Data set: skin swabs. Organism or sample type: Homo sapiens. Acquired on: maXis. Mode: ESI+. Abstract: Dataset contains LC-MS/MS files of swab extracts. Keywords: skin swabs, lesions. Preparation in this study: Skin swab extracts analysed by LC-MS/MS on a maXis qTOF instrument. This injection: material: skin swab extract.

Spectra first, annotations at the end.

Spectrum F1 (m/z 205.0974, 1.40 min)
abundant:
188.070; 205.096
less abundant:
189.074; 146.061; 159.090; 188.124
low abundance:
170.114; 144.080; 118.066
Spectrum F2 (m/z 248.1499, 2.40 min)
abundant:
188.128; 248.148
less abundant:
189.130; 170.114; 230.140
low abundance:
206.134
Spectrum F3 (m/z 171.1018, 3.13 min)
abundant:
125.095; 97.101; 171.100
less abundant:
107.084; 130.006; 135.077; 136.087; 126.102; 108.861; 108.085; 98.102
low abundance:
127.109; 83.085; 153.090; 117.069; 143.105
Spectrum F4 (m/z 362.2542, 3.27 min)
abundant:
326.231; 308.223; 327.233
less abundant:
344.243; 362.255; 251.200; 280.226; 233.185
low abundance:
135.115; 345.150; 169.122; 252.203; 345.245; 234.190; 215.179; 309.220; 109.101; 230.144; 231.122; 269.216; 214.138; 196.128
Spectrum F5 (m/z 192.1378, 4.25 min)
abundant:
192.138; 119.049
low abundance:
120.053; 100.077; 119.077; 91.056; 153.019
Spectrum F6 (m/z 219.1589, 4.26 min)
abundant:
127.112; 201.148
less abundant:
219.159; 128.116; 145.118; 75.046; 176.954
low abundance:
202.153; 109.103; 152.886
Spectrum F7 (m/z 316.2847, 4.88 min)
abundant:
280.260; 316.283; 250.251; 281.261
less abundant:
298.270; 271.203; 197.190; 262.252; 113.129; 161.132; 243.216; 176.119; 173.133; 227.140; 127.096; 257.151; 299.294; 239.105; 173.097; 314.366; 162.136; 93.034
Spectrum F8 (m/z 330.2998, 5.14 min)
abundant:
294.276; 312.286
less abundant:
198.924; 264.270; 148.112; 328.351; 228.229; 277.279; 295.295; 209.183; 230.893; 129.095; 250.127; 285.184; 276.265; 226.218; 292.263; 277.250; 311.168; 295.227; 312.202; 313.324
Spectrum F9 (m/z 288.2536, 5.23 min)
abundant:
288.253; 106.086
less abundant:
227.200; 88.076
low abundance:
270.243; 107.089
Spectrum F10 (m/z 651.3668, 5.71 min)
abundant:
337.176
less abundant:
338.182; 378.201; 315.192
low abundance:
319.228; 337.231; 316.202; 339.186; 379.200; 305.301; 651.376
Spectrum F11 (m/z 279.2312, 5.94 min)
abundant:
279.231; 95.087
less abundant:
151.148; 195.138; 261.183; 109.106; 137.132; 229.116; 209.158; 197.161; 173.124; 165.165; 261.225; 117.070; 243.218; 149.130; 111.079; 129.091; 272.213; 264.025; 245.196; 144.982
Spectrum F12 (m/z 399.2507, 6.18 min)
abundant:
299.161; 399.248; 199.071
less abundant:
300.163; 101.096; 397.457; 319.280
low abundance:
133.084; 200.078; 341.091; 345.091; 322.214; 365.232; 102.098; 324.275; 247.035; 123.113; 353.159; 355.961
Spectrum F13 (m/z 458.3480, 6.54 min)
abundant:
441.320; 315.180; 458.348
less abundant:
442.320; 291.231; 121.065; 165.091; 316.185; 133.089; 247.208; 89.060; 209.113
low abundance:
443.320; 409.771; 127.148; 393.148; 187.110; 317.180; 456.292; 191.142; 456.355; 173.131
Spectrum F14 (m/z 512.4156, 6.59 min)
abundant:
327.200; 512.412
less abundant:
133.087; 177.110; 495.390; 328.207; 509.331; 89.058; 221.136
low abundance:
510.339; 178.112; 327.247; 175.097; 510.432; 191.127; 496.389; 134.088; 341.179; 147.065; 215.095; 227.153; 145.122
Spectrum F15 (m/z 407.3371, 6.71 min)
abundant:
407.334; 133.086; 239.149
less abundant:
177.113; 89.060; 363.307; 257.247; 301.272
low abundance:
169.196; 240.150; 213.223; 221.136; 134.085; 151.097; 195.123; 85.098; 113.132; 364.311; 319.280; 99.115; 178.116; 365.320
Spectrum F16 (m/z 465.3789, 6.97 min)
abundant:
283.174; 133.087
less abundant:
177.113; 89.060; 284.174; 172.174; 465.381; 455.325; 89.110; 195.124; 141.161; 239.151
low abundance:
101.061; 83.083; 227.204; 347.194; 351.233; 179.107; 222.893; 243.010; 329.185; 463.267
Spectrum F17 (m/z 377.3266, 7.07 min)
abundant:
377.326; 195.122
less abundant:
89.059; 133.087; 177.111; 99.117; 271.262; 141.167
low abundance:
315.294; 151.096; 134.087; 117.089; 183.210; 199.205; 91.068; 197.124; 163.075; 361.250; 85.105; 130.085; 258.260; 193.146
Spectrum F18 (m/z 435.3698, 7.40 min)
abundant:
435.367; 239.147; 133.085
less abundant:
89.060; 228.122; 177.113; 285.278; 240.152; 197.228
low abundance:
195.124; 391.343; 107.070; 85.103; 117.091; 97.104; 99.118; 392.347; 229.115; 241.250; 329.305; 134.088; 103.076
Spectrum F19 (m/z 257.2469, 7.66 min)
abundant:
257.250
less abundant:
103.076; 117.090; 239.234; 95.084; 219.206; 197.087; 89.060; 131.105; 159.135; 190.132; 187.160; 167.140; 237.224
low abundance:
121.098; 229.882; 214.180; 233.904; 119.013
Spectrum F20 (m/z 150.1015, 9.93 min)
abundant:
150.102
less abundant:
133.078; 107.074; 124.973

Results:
F1 (205.0974): Ion formula C11H13N2O2+; adduct and structure open. Likely class: Indoles and derivatives.
Peaks:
- 146.061 C9H8NO+ (C2H5NO lost)
- 159.090 C10H11N2+ (CH2O2 lost)
- 188.070 C11H10NO2+ (NH3 lost)
- 205.096 C11H13N2O2+ precursor
F2 (248.1499): Likely formula C11H21NO5 ([M+H]+, ion C11H22NO5+).
Peaks:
- 188.128 C9H18NO3+ (C2H4O2 lost)
- 230.140 C11H20NO4+ (H2O lost)
- 248.148 C11H22NO5+ precursor
Ranked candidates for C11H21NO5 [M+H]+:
- 3-[(2,4-dihydroxy-3,3-dimethylbutanoyl)amino]propyl acetate, CC(=O)OCCCNC(=O)C(O)C(C)(C)CO 0.16
- CC(=O)OCC(C)(C)C(O)C(=O)NCCCO (in silico) 0.04
- other 0.80
F3 (171.1018): Ion formula C9H15O3+; adduct and structure open.
Peaks:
- 83.085 C6H11+ (C3H4O3 lost)
- 97.101 C7H13+ (C2H2O3 lost)
- 107.084 C8H11+ (CH2O2 + H2O lost)
- 125.095 C8H13O+ (CH2O2 lost)
- 171.100 C9H15O3+ precursor
F4 (362.2542): Likely formula C18H35NO6 ([M+H]+, ion C18H36NO6+). Likely class: Carboxylic acids and derivatives.
Peaks:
- 135.115 C10H15+
- 169.122 C10H17O2+ (C8H19NO4 lost)
- 251.200 C16H27O2+ (C2H9NO4 lost)
- 280.226 C17H30NO2+ (CH6O4 lost)
- 308.223 C18H30NO3+ (3 H2O lost)
- 326.231 C18H32NO4+ (2 H2O lost)
- 344.243 C18H34NO5+ (H2O lost)
- 362.255 C18H36NO6+ precursor
Ranked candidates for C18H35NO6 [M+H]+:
- O=C(O)CNC(=O)CCCCCCCC(O)C(O)CCCCCCO (in silico) 0.17
- other 0.83
F5 (192.1378): Best structure, with high confidence: DEET, CCN(CC)C(=O)c1cccc(C)c1 (C12H17NO, [M+H]+). Likely class: Benzene and substituted derivatives.
Peaks:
- 100.077 C5H10NO+ from *C(=O)N(CC)CC
- 119.049 C8H7O+ from *C(=O)c1cccc(C)c1
- 192.138 C12H18NO+ precursor
Ranked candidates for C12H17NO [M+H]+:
- DEET, CCN(CC)C(=O)c1cccc(C)c1 0.91
- other 0.09
F6 (219.1589): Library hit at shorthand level: MG 8:0 | C11H22O4 | [M+H]+. Belongs to monoacylglycerol.
Peaks:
- 75.046 C3H7O2+ (C8H16O2 lost)
- 127.112 C8H15O+ (C3H8O3 lost)
- 201.148 C11H21O3+ (H2O lost)
- 219.159 C11H23O4+ precursor
F7 (316.2847): Ion formula C18H38NO3+; adduct and structure open.
Peaks:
- 93.034 C6H5O+
- 161.132 C12H17+ (C6H21NO3 lost)
- 173.133 C13H17+ (C5H21NO3 lost)
- 197.190 C13H25O+ (C5H13NO2 lost)
- 250.251 C17H32N+ (CH6O3 lost)
- 262.252 C18H32N+ (3 H2O lost)
- 280.260 C18H34NO+ (2 H2O lost)
- 298.270 C18H36NO2+ (H2O lost)
- 316.283 C18H38NO3+ precursor
Ranked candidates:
- FA 18:1+1O, CCCCCCCCC1OC1CCCCCCCC(=O)O as [M+NH4]+ 0.21
- Prosopine, CC(O)CCCCCCCCCCC1CCC(O)C(CO)N1 as [M+H]+ 0.03
- other 0.76
F8 (330.2998): Ion formula C19H40NO3+; adduct and structure open.
Peaks:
- 148.112 C10H14N+ (C9H26O3 lost)
- 226.218 C14H28NO+ (C5H12O2 lost)
- 228.229 C14H30NO+ (C5H10O2 lost)
- 264.270 C18H34N+ (CH6O3 lost)
- 276.265 C19H34N+ (3 H2O lost)
- 277.250 C19H33O+ (2 H2O + NH3 lost)
- 294.276 C19H36NO+ (2 H2O lost)
- 312.286 C19H38NO2+ (H2O lost)
Ranked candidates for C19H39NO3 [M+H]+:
- Penaresidin B, CC(C)CC(O)CCCCCCCCCCC1NC(CO)C1O 0.06
- Penaresidin A, CCC(C)C(O)CCCCCCCCCCC1NC(CO)C1O 0.06
- CCC(C)CC(O)CCCCCCCCCC1NC(CO)C1O 0.03
- other 0.85
F9 (288.2536): [M+H]+ of C16H33NO3: Lauryl diethanolamide, CCCCCCCCCCCC(=O)N(CCO)CCO, or an isomer much like it. Likely class: Fatty Acyls.
Peaks:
- 88.076 C4H10NO+
- 106.086 C4H12NO2+ (C12H22O lost)
- 227.200 C14H27O2+ (C2H7NO lost)
- 270.243 C16H32NO2+ (H2O lost)
- 288.253 C16H34NO3+ precursor
Ranked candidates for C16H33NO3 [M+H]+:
- Lauryl diethanolamide, CCCCCCCCCCCC(=O)N(CCO)CCO 0.16
- other 0.84
F10 (651.3668): Ion formula C40H52NaO6+; adduct and structure open. Likely class: Prenol lipids.
Peaks:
- 319.228 C20H31O3+
F11 (279.2312): Ion formula C18H31O2+; adduct and structure open.
Peaks:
- 95.087 C7H11+ (C11H20O2 lost)
- 111.079 C7H11O+ (C11H20O lost)
- 117.070 C9H9+ (C9H22O2 lost)
- 129.091 C7H13O2+ (C11H18 lost)
- 137.132 C10H17+ (C8H14O2 lost)
- 151.148 C11H19+ (C7H12O2 lost)
- 165.165 C12H21+ (C6H10O2 lost)
- 195.138 C12H19O2+ (C6H12 lost)
- 279.231 C18H31O2+ precursor
F12 (399.2507): Best structure, with high confidence: Tri(butoxyethyl)phosphate, CCCCOCCOP(=O)(OCCOCCCC)OCCOCCCC (C18H39O7P, [M+H]+). Likely class: Organic phosphoric acids and derivatives.
Peaks:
- 101.096 C6H13O+ from *CCOCCCC
- 133.084 C6H13O3+
- 199.071 C6H16O5P+
- 299.161 C12H28O6P+ from *OP(=O)(OCCOCCCC)OCCOCCCC
- 319.280 C18H39O4+ (HPO3 lost)
- 399.248 C18H40O7P+ precursor
Ranked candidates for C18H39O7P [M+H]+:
- Tri(butoxyethyl)phosphate, CCCCOCCOP(=O)(OCCOCCCC)OCCOCCCC 0.91
- other 0.09
F13 (458.3480): Ion formula C25H48NO6+; adduct and structure open. Likely class: Benzene and substituted derivatives.
Peaks:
- 121.065 C8H9O+
- 127.148 C9H19+
- 165.091 C10H13O2+
- 187.110 C13H15O+
- 247.208 C17H27O+
- 315.180 C16H27O6+ (C9H21N lost)
- 441.320 C25H45O6+ (NH3 lost)
- 442.320 C24H44NO6+ (CH4 lost)
- 458.348 C25H48NO6+ precursor
F14 (512.4156): Likely formula C26H54O8 ([M+NH4]+, ion C26H58NO8+). Likely class: Organooxygen compounds.
Peaks:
- 89.058 C4H9O2+
- 133.087 C6H13O3+
- 177.110 C8H17O4+
- 221.136 C10H21O5+
- 327.200 C14H31O8+ (C12H27N lost)
- 495.390 C26H55O8+ (NH3 lost)
- 512.412 C26H58NO8+ precursor
Ranked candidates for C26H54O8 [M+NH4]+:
- Dodecylheptaglycol, CCCCCCCCCCCCOCCOCCOCCOCCOCCOCCOCCO 0.18
- CCCCCCCCCCC(C)OCCOCCOCCOCCOCCOCCOCCO (in silico) 0.07
- CCCCCCCC(CCCC)OCCOCCOCCOCCOCCOCCOCCO 0.06
- other 0.69
F15 (407.3371): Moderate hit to Laureth-5, CCCCCCCCCCCCOCCOCCOCCOCCOCCO; C22H46O6 as [M+H]+. The formula is firmer than the structure. Branching and double-bond position are not determined by this spectrum. Belongs to Organic oxygen compounds / Organooxygen compounds.
Peaks:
- 113.132 C8H17+
- 151.097 C6H15O4+
- 169.196 C12H25+
- 195.123 C8H19O5+
- 239.149 C10H23O6+ (C12H24 lost)
- 407.334 C22H47O6+ precursor
F16 (465.3789): Likely formula C25H52O7 ([M+H]+, ion C25H53O7+). Likely class: Organooxygen compounds.
Peaks:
- 101.061 C5H9O2+
- 195.124 C8H19O5+
- 239.151 C10H23O6+
- 283.174 C12H27O7+ (C13H26 lost)
- 465.381 C25H53O7+ precursor
Ranked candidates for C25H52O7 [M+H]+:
- CCCCCCCCCCCCCOCCOCCOCCOCCOCCOCCO 0.08
- CCCCCCCCC(CCCC)OCCOCCOCCOCCOCCOCCO 0.04
- CCCCCCCC(CCCCC)OCCOCCOCCOCCOCCOCCO 0.04
- CCCCCCCCCCCC(C)OCCOCCOCCOCCOCCOCCO (in silico) 0.03
- other 0.81
F17 (377.3266): Likely formula C21H44O5 ([M+H]+, ion C21H45O5+). Likely class: Organooxygen compounds.
Peaks:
- 99.117 C7H15+
- 151.096 C6H15O4+
- 183.210 C13H27+ (C8H18O5 lost)
- 195.122 C8H19O5+ (C13H26 lost)
- 199.205 C13H27O+ (C8H18O4 lost)
- 271.262 C17H35O2+ (C4H10O3 lost)
- 377.326 C21H45O5+ precursor
Ranked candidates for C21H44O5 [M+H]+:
- 2-[2-[2-(2-tridecoxyethoxy)ethoxy]ethoxy]ethanol, CCCCCCCCCCCCCOCCOCCOCCOCCO 0.43
- 2-[2-[2-[2-(11-methyldodecoxy)ethoxy]ethoxy]ethoxy]ethanol, CC(C)CCCCCCCCCCOCCOCCOCCOCCO 0.05
- other 0.52
F18 (435.3698): Ion formula C24H51O6+; adduct and structure open. Likely class: Organooxygen compounds.
Peaks:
- 99.118 C7H15+
- 103.076 C5H11O2+
- 107.070 C4H11O3+
- 117.091 C6H13O2+
- 195.124 C8H19O5+
- 197.228 C14H29+
- 239.147 C10H23O6+ (C14H28 lost)
- 241.250 C16H33O+ (C8H18O5 lost)
- 285.278 C18H37O2+ (C6H14O4 lost)
- 329.305 C20H41O3+ (C4H10O3 lost)
- 391.343 C22H47O5+ (C2H4O lost)
- 435.367 C24H51O6+ precursor
F19 (257.2469): Likely formula C16H32O2 ([M+H]+, ion C16H33O2+).
Peaks:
- 95.084 C7H11+ (C9H22O2 lost)
- 103.076 C5H11O2+ (C11H22 lost)
- 117.090 C6H13O2+ (C10H20 lost)
- 131.105 C7H15O2+ (C9H18 lost)
- 239.234 C16H31O+ (H2O lost)
- 257.250 C16H33O2+ precursor
Ranked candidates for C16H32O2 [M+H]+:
- Methyl pentadecanoate, CCCCCCCCCCCCCCC(=O)OC 0.38
- Ethyl myristate, CCCCCCCCCCCCCC(=O)OCC 0.06
- other 0.56
F20 (150.1015): Likely formula C8H11N3 ([M+H]+, ion C8H12N3+).
Peaks:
- 133.078 C8H9N2+ (NH3 lost)
- 150.102 C8H12N3+ precursor
Ranked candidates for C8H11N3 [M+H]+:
- 3,4,11-triazatricyclo[6.2.1.02,6]undeca-2(6),4-diene, c1n[nH]c2c1CC1CCC2N1 0.07
- (2-ethyl-4-pyridinyl)methylidenehydrazine, CCc1cc(C=NN)ccn1 0.03
- other 0.90
